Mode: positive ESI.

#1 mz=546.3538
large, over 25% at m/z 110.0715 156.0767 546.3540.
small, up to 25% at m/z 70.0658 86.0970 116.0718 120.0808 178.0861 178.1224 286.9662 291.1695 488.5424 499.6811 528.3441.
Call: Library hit: His-CA; C30H47N3O6; [M+H]+; CC(CCC(=O)NC(Cc1c[nH]cn1)C(=O)O)C1CCC2C3C(O)CC4CC(O)CCC4(C)C3CC(O)C12C. The isomer His-bMCA (CC(CCC(=O)NC(Cc1c[nH]cn1)C(=O)O)C1CCC2C3C(O)C(O)C4CC(O)CCC4(C)C3CCC12C) fits about as well. Retention time: 217 s.
Fragment ions: 70.0658 C4H8N+; 86.0970 C5H12N+; 110.0715 C5H8N3+; 120.0808 C8H10N+; 156.0767 C6H10N3O2+; 528.3441 C30H46N3O5+ (H2O lost); 546.3540 C30H48N3O6+ precursor

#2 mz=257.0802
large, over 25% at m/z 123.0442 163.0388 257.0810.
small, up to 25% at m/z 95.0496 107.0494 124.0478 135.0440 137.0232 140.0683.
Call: [M+H]+, C15H12O4, O=C1c2ccc(O)cc2OCC1c1ccc(O)cc1, Dihydrodaidzein [level 2]. Retention time: 218 s.
Fragment ions: 95.0496 C6H7O+; 107.0494 C7H7O+; 123.0442 C7H7O2+; 135.0440 C8H7O2+; 137.0232 C7H5O3+; 163.0388 C9H7O3+ (C6H6O lost); 257.0810 C15H13O4+ precursor

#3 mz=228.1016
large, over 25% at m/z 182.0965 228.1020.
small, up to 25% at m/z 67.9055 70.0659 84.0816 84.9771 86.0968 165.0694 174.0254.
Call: C14H14NO2+; most likely C14H13NO2 as [M+H]+. No structure assigned. Confidence 0.72. Retention time: 222 s.
Fragment ions: 70.0659 C4H8N+; 165.0694 C13H9+ (CH5NO2 lost); 182.0965 C13H12N+ (CH2O2 lost); 228.1020 C14H14NO2+ precursor

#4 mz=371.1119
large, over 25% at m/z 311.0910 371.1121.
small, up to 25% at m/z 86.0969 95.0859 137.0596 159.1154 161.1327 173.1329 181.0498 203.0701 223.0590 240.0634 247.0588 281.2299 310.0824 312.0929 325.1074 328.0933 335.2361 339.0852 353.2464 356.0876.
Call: Composition C20H19O7+; not identified further. Confidence 0.99. Retention time: 227 s.
Fragment ions: 95.0859 C7H11+; 137.0596 C8H9O2+; 181.0498 C9H9O4+; 203.0701 C12H11O3+; 311.0910 C18H15O5+ (C2H4O2 lost); 325.1074 C19H17O5+ (CH2O2 lost); 328.0933 C18H16O6+•; 371.1121 C20H19O7+ precursor

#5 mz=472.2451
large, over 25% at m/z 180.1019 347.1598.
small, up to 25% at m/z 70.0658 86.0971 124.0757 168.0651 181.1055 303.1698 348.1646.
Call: Not annotated. Retention time: 229 s.

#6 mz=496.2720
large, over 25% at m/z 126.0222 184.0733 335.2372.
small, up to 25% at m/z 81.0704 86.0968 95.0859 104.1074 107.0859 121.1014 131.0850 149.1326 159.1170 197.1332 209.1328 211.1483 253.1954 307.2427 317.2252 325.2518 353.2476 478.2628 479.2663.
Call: The ion is best explained as C26H42NO6S+. Retention time: 230 s.
Fragment ions: 81.0704 C6H9+; 86.0968 C5H12N+; 95.0859 C7H11+; 104.1074 C5H14NO+; 107.0859 C8H11+; 121.1014 C9H13+; 126.0222 C2H8NO3S+; 131.0850 C10H11+; 149.1326 C11H17+; 159.1170 C12H15+; 184.0733 C9H12O4+•; 197.1332 C15H17+; 209.1328 C16H17+; 211.1483 C16H19+; 253.1954 C19H25+; 307.2427 C23H31+; 325.2518 C23H33O+; 335.2372 C24H31O+; 353.2476 C24H33O2+; 478.2628 C26H40NO5S+ (H2O lost)

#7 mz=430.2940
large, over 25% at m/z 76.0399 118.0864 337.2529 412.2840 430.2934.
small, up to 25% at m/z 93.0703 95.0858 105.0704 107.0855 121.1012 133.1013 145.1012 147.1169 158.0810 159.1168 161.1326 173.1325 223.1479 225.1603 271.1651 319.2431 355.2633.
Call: Composition C26H40NO4+; not identified further. Class: Steroids and steroid derivatives. Confidence 1.00. Retention time: 247 s.
Fragment ions: 76.0399 C2H6NO2+; 93.0703 C7H9+; 95.0858 C7H11+; 105.0704 C8H9+; 107.0855 C8H11+; 118.0864 C5H12NO2+; 121.1012 C9H13+; 133.1013 C10H13+; 145.1012 C11H13+; 147.1169 C11H15+; 158.0810 C7H12NO3+; 159.1168 C12H15+; 161.1326 C12H17+; 173.1325 C13H17+; 223.1479 C17H19+; 319.2431 C24H31+; 337.2529 C24H33O+ (C2H7NO3 lost); 355.2633 C24H35O2+ (C2H5NO2 lost); 412.2840 C26H38NO3+ (H2O lost); 430.2934 C26H40NO4+ precursor

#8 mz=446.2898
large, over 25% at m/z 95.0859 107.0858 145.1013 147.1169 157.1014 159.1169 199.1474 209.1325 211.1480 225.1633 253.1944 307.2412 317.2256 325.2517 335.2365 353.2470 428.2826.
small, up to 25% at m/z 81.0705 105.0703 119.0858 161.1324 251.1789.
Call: Composition C26H40NO5+; not identified further. Class: Steroids and steroid derivatives. Confidence 0.99. Retention time: 252 s.
Fragment ions: 81.0705 C6H9+; 95.0859 C7H11+; 105.0703 C8H9+; 107.0858 C8H11+; 119.0858 C9H11+; 145.1013 C11H13+; 147.1169 C11H15+; 157.1014 C12H13+; 159.1169 C12H15+; 161.1324 C12H17+; 209.1325 C16H17+; 211.1480 C16H19+; 225.1633 C17H21+; 251.1789 C19H23+; 253.1944 C19H25+; 307.2412 C23H31+; 317.2256 C24H29+; 325.2517 C23H33O+; 335.2365 C24H31O+; 353.2470 C24H33O2+ (C2H7NO3 lost)

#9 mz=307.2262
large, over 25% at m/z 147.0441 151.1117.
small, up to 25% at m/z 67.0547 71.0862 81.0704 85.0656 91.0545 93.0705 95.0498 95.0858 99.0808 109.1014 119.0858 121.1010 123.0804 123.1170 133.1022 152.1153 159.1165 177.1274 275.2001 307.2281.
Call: Composition C19H31O3+; not identified further. Confidence 0.99. Retention time: 262 s.
Fragment ions: 67.0547 C5H7+; 71.0862 C5H11+; 81.0704 C6H9+; 85.0656 C5H9O+; 91.0545 C7H7+; 93.0705 C7H9+; 95.0498 C6H7O+; 95.0858 C7H11+; 99.0808 C6H11O+; 109.1014 C8H13+; 119.0858 C9H11+; 121.1010 C9H13+; 123.0804 C8H11O+; 123.1170 C9H15+; 133.1022 C10H13+; 147.0441 C9H7O2+; 151.1117 C10H15O+; 159.1165 C12H15+; 177.1274 C12H17O+; 275.2001 C18H27O2+ (CH4O lost); 307.2281 C19H31O3+ precursor

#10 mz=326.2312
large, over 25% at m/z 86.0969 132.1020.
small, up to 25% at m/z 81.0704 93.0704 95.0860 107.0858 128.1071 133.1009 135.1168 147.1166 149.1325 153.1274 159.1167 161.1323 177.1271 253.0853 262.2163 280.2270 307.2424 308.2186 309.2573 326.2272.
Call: Composition C18H32NO4+; not identified further. Class: Carboxylic acids and derivatives. Confidence 1.00. Retention time: 271 s.
Fragment ions: 81.0704 C6H9+; 86.0969 C5H12N+; 93.0704 C7H9+; 95.0860 C7H11+; 107.0858 C8H11+; 128.1071 C7H14NO+; 132.1020 C6H14NO2+; 133.1009 C10H13+; 135.1168 C10H15+; 147.1166 C11H15+; 149.1325 C11H17+; 153.1274 C10H17O+; 159.1167 C12H15+; 161.1323 C12H17+; 177.1271 C12H17O+; 262.2163 C17H28NO+ (CH2O2 + H2O lost); 280.2270 C17H30NO2+ (CH2O2 lost)
Candidates for C18H31NO4 [M+H]+, with the chance of each: 0.21 N-<9,10-dihydrojasmonoyl>-(S)-isoleucine, CCCCCC1C(=O)CCC1CC(=O)NC(C(=O)O)C(C)CC; 0.79 other

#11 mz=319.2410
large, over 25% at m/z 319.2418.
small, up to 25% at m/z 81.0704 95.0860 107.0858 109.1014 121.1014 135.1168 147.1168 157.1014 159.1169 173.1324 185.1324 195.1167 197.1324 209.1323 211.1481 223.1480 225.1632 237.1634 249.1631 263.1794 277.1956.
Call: Composition C24H31+; not identified further. This ion alone may not settle the call. Confidence 0.90. Retention time: 271 s.
Fragment ions: 81.0704 C6H9+; 95.0860 C7H11+; 107.0858 C8H11+; 109.1014 C8H13+; 121.1014 C9H13+; 135.1168 C10H15+; 147.1168 C11H15+; 157.1014 C12H13+; 159.1169 C12H15+; 173.1324 C13H17+; 185.1324 C14H17+; 195.1167 C15H15+; 197.1324 C15H17+; 209.1323 C16H17+; 211.1481 C16H19+; 223.1480 C17H19+ (C7H12 lost); 225.1632 C17H21+ (C7H10 lost); 237.1634 C18H21+ (C6H10 lost); 249.1631 C19H21+ (C5H10 lost); 263.1794 C20H23+ (C4H8 lost); 277.1956 C21H25+ (C3H6 lost); 319.2418 C24H31+ precursor

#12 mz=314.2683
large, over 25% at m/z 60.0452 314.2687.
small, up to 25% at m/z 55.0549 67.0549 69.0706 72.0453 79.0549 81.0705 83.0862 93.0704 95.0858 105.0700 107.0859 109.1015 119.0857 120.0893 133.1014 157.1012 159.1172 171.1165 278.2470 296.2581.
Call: Composition C18H36NO3+; not identified further. Confidence 1.00. Retention time: 274 s.
Fragment ions: 55.0549 C4H7+; 60.0452 C2H6NO+; 67.0549 C5H7+; 69.0706 C5H9+; 72.0453 C3H6NO+; 79.0549 C6H7+; 81.0705 C6H9+; 93.0704 C7H9+; 95.0858 C7H11+; 105.0700 C8H9+; 107.0859 C8H11+; 119.0857 C9H11+; 133.1014 C10H13+; 157.1012 C12H13+; 159.1172 C12H15+; 171.1165 C13H15+; 296.2581 C18H34NO2+ (H2O lost); 314.2687 C18H36NO3+ precursor
Candidates for C18H35NO3 [M+H]+, with the chance of each: 0.06 12-[5-hydroxy-6-(hydroxymethyl)piperidin-2-yl]dodecan-2-one, CC(=O)CCCCCCCCCCC1CCC(O)C(CO)N1; 0.05 Prosopinine, CCC(=O)CCCCCCCCCC1CCC(O)C(CO)N1; 0.04 12-[5-hydroxy-6-(hydroxymethyl)piperidin-2-yl]dodecan-6-one, CCCCCC(=O)CCCCCCC1CCC(O)C(CO)N1; 0.85 other

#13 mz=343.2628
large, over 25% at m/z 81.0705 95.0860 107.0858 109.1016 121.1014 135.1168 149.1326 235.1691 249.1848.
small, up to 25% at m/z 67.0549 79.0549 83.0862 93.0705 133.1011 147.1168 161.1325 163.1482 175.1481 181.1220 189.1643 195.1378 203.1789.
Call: Composition C23H35O2+; not identified further. Confidence 0.99. Retention time: 276 s.
Fragment ions: 67.0549 C5H7+; 79.0549 C6H7+; 81.0705 C6H9+; 83.0862 C6H11+; 93.0705 C7H9+; 95.0860 C7H11+; 107.0858 C8H11+; 109.1016 C8H13+; 121.1014 C9H13+; 133.1011 C10H13+; 135.1168 C10H15+; 147.1168 C11H15+; 149.1326 C11H17+; 161.1325 C12H17+; 163.1482 C12H19+; 175.1481 C13H19+; 181.1220 C11H17O2+; 189.1643 C14H21+; 195.1378 C12H19O2+; 203.1789 C15H23+; 235.1691 C15H23O2+; 249.1848 C16H25O2+ (C7H10 lost)
Candidates for C23H38O4 [M+H-2H2O]+, with the chance of each: 0.06 CC(CCC(=O)O)C1CCC2C3CCC4CC(O)CCC4(C)C3CC(O)C12; 0.04 23-nordeoxycholic acid, CC(CC(=O)O)C1CCC2C3CCC4CC(O)CCC4(C)C3CC(O)C12C; 0.03 CC12CCC(O)CC1CCC1C2CC(O)C2(C)C(CCCC(=O)O)CCC12; 0.03 CC(CCC(=O)O)C1CCC2C3CCC4CC(O)CCC4C3CC(O)C12C; 0.84 other

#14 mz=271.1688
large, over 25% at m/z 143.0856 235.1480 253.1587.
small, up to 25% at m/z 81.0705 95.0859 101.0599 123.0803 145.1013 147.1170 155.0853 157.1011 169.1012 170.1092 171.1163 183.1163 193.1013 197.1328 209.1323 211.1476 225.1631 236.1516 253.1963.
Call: Composition C18H23O2+; not identified further. Confidence 0.99. Retention time: 278 s.
Fragment ions: 81.0705 C6H9+; 95.0859 C7H11+; 101.0599 C5H9O2+; 123.0803 C8H11O+; 143.0856 C11H11+; 145.1013 C11H13+; 147.1170 C11H15+; 155.0853 C12H11+; 157.1011 C12H13+; 169.1012 C13H13+; 170.1092 C13H14+•; 171.1163 C13H15+; 183.1163 C14H15+ (C4H8O2 lost); 193.1013 C15H13+ (C3H10O2 lost); 197.1328 C15H17+ (C3H6O2 lost); 209.1323 C16H17+ (C2H6O2 lost); 211.1476 C16H19+ (C2H4O2 lost); 235.1480 C18H19+ (2 H2O lost); 253.1587 C18H21O+ (H2O lost)

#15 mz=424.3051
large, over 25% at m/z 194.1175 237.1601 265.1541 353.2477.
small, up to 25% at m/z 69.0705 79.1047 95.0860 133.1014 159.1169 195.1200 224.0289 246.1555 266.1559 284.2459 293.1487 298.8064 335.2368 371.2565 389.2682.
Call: Composition C24H42NO5+; not identified further. Confidence 0.95. Retention time: 278 s.
Fragment ions: 69.0705 C5H9+; 95.0860 C7H11+; 133.1014 C10H13+; 159.1169 C12H15+; 194.1175 C11H16NO2+; 335.2368 C24H31O+ (H11NO4 lost); 353.2477 C24H33O2+ (H9NO3 lost); 389.2682 C24H37O4+ (H2O + NH3 lost)

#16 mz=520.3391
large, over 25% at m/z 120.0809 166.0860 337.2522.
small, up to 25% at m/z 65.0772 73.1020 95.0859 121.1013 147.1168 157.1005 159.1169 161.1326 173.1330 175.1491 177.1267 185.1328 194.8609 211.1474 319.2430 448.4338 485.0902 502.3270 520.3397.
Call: Composition C33H46NO4+; not identified further. Confidence 0.99. Retention time: 297 s.
Fragment ions: 73.1020 C5H13+; 95.0859 C7H11+; 120.0809 C8H10N+; 121.1013 C9H13+; 147.1168 C11H15+; 157.1005 C12H13+; 159.1169 C12H15+; 161.1326 C12H17+; 166.0860 C9H12NO2+; 173.1330 C13H17+; 175.1491 C13H19+; 177.1267 C12H17O+; 185.1328 C14H17+; 319.2430 C24H31+; 337.2522 C24H33O+; 520.3397 C33H46NO4+ precursor

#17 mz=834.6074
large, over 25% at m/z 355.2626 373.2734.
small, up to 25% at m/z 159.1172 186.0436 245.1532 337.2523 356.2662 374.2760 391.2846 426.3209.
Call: Composition C48H84NO10+; not identified further. Confidence 0.97. Retention time: 298 s.
Fragment ions: 337.2523 C24H33O+; 355.2626 C24H35O2+; 373.2734 C24H37O3+; 426.3209 C24H44NO5+

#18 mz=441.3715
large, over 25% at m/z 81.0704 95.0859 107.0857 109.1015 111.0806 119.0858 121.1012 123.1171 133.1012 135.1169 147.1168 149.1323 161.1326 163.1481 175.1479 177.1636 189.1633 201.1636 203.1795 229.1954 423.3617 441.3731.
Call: Composition C30H49O2+; not identified further. Confidence 1.00. Retention time: 300 s.
Fragment ions: 81.0704 C6H9+; 95.0859 C7H11+; 107.0857 C8H11+; 109.1015 C8H13+; 111.0806 C7H11O+; 119.0858 C9H11+; 121.1012 C9H13+; 123.1171 C9H15+; 133.1012 C10H13+; 135.1169 C10H15+; 147.1168 C11H15+; 149.1323 C11H17+; 161.1326 C12H17+; 163.1481 C12H19+; 175.1479 C13H19+; 177.1636 C13H21+; 189.1633 C14H21+; 201.1636 C15H21+; 203.1795 C15H23+; 229.1954 C17H25+; 423.3617 C30H47O+ (H2O lost); 441.3731 C30H49O2+ precursor

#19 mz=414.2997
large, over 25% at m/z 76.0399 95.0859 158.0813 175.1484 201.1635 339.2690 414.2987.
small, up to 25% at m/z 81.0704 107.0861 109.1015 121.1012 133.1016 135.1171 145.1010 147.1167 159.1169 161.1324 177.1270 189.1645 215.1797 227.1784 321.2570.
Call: Composition C26H40NO3+; not identified further. Confidence 1.00. Retention time: 304 s.
Fragment ions: 76.0399 C2H6NO2+; 81.0704 C6H9+; 95.0859 C7H11+; 107.0861 C8H11+; 109.1015 C8H13+; 121.1012 C9H13+; 133.1016 C10H13+; 135.1171 C10H15+; 145.1010 C11H13+; 147.1167 C11H15+; 158.0813 C7H12NO3+; 159.1169 C12H15+; 161.1324 C12H17+; 175.1484 C13H19+; 177.1270 C12H17O+; 189.1645 C14H21+; 201.1635 C15H21+; 215.1797 C16H23+; 321.2570 C24H33+ (C2H7NO3 lost); 339.2690 C24H35O+ (C2H5NO2 lost); 414.2987 C26H40NO3+ precursor

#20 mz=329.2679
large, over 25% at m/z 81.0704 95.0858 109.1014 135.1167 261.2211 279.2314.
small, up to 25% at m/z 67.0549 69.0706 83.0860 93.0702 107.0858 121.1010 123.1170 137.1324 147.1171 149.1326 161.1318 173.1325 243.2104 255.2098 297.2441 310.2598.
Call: C19H37O4+; most likely C19H36O4 as [M+H]+. No structure assigned. Confidence 0.84. Retention time: 305 s.
Fragment ions: 67.0549 C5H7+; 69.0706 C5H9+; 81.0704 C6H9+; 83.0860 C6H11+; 93.0702 C7H9+; 95.0858 C7H11+; 107.0858 C8H11+; 109.1014 C8H13+; 121.1010 C9H13+; 123.1170 C9H15+; 135.1167 C10H15+; 137.1324 C10H17+; 147.1171 C11H15+; 149.1326 C11H17+; 161.1318 C12H17+; 173.1325 C13H17+; 243.2104 C18H27+ (CH10O4 lost); 261.2211 C18H29O+ (CH8O3 lost); 279.2314 C18H31O2+ (CH6O2 lost); 297.2441 C18H33O3+ (CH4O lost)

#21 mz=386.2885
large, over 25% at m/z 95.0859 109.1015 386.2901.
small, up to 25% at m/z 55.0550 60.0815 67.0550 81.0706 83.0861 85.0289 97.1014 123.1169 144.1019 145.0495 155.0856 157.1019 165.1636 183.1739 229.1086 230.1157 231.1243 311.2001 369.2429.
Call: Composition C21H40NO5+; not identified further. Confidence 1.00. Retention time: 307 s.
Fragment ions: 55.0550 C4H7+; 60.0815 C3H10N+; 67.0550 C5H7+; 81.0706 C6H9+; 83.0861 C6H11+; 85.0289 C4H5O2+; 95.0859 C7H11+; 97.1014 C7H13+; 109.1015 C8H13+; 123.1169 C9H15+; 144.1019 C7H14NO2+; 145.0495 C6H9O4+; 155.0856 C12H11+; 157.1019 C12H13+; 165.1636 C12H21+; 183.1739 C12H23O+; 386.2901 C21H40NO5+ precursor

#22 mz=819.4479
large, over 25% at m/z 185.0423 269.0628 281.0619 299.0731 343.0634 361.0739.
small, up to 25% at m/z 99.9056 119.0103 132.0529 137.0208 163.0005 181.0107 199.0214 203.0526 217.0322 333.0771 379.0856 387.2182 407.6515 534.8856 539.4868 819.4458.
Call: C42H68NaO14+; most likely C42H68O14 as [M+Na]+. No structure assigned. Confidence 0.98. Retention time: 308 s.
Fragment ions: 119.0103 C5H4NaO2+; 137.0208 C5H6NaO3+; 163.0005 C6H4NaO4+; 181.0107 C6H6NaO5+; 185.0423 C6H10NaO5+; 199.0214 C6H8NaO6+; 203.0526 C6H12NaO6+; 217.0322 C6H10NaO7+; 269.0628 C10H14NaO7+; 299.0731 C11H16NaO8+; 333.0771 C20H13O5+; 343.0634 C12H16NaO10+; 361.0739 C12H18NaO11+; 379.0856 C12H20NaO12+; 387.2182 C23H31O5+; 819.4458 C42H68NaO14+ precursor
Candidates for C42H68O14 [M+Na]+, with the chance of each: 0.47 Soyasaponin III, CC1(C)CC(O)C2(C)CCC3(C)C(=CCC4C5(C)CCC(OC6OC(C(=O)O)C(O)C(O)C6OC6OC(CO)C(O)C(O)C6O)C(C)(CO)C5CCC43C)C2C1; 0.05 CC1(C)CCC2(CO)C(O)CC3(C)C(=CCC4C5(C)CCC(OC6OC(C(=O)O)C(O)C(O)C6OC6OC(CO)C(O)C(O)C6O)C(C)(C)C5CCC43C)C2C1; 0.04 CC1(C)CCC2(C(=O)O)CCC3(C)C(CCC4C5(C)CCCC(C)(OC6OC(C(=O)O)C(O)C(O)C6OC6OC(CO)C(O)C(O)C6O)C5CCC43C)C2(C)C1; 0.44 other

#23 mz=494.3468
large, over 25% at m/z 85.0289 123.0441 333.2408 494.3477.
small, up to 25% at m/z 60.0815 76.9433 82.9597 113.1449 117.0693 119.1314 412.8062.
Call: Level 3: CAR 21:4;O2 | C28H47NO6 | [M+H]+. Only the carbons, unsaturation and extra oxygens of the chain are known. Retention time: 312 s.
Fragment ions: 60.0815 C3H10N+; 85.0289 C4H5O2+; 117.0693 C9H9+; 123.0441 C7H7O2+; 494.3477 C28H48NO6+ precursor

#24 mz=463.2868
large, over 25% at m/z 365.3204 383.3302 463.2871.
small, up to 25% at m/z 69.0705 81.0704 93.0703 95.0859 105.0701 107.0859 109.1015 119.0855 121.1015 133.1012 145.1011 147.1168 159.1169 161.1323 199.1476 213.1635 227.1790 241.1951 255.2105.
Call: C27H43O4S+; most likely C27H46O6S as [M+H-2H2O]+. No structure assigned. Confidence 0.90. Retention time: 315 s.
Fragment ions: 69.0705 C5H9+; 81.0704 C6H9+; 93.0703 C7H9+; 95.0859 C7H11+; 105.0701 C8H9+; 107.0859 C8H11+; 109.1015 C8H13+; 119.0855 C9H11+; 121.1015 C9H13+; 133.1012 C10H13+; 145.1011 C11H13+; 147.1168 C11H15+; 159.1169 C12H15+; 161.1323 C12H17+; 199.1476 C15H19+; 213.1635 C16H21+; 227.1790 C17H23+; 241.1951 C18H25+; 255.2105 C19H27+; 365.3204 C27H41+ (H2O4S lost); 383.3302 C27H43O+ (SO3 lost); 463.2871 C27H43O4S+ precursor

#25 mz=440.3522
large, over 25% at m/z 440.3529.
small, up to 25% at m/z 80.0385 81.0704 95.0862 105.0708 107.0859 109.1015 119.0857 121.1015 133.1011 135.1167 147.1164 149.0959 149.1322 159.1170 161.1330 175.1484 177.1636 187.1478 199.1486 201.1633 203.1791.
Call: Composition C29H46NO2+; not identified further. Confidence 1.00. Retention time: 328 s.
Fragment ions: 81.0704 C6H9+; 95.0862 C7H11+; 105.0708 C8H9+; 107.0859 C8H11+; 109.1015 C8H13+; 119.0857 C9H11+; 121.1015 C9H13+; 133.1011 C10H13+; 135.1167 C10H15+; 147.1164 C11H15+; 149.0959 C10H13O+; 149.1322 C11H17+; 159.1170 C12H15+; 161.1330 C12H17+; 175.1484 C13H19+; 177.1636 C13H21+; 187.1478 C14H19+; 199.1486 C15H19+; 201.1633 C15H21+; 203.1791 C15H23+; 440.3529 C29H46NO2+ precursor

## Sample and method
Organism or sample type: Rattus norvegicus
MS platform: Q Exactive
Preparation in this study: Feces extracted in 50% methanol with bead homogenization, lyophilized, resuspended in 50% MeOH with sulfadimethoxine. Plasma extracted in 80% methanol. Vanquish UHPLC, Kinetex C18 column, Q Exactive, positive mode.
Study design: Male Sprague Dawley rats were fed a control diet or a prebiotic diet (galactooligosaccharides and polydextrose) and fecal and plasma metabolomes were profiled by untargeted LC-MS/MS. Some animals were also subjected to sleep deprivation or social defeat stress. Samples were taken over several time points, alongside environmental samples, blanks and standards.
Material: feces
Time: time point 1
Treatment: prebiotic diet (GOS and polydextrose)
Latitude and longitude as deposited: 42.06 N, 87.67 W
Extract: methanol-water methanol-water (1:1)
Method: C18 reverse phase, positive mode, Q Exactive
Strain: Sprague Dawley
Study: ONR Primary - Stool and Plasma
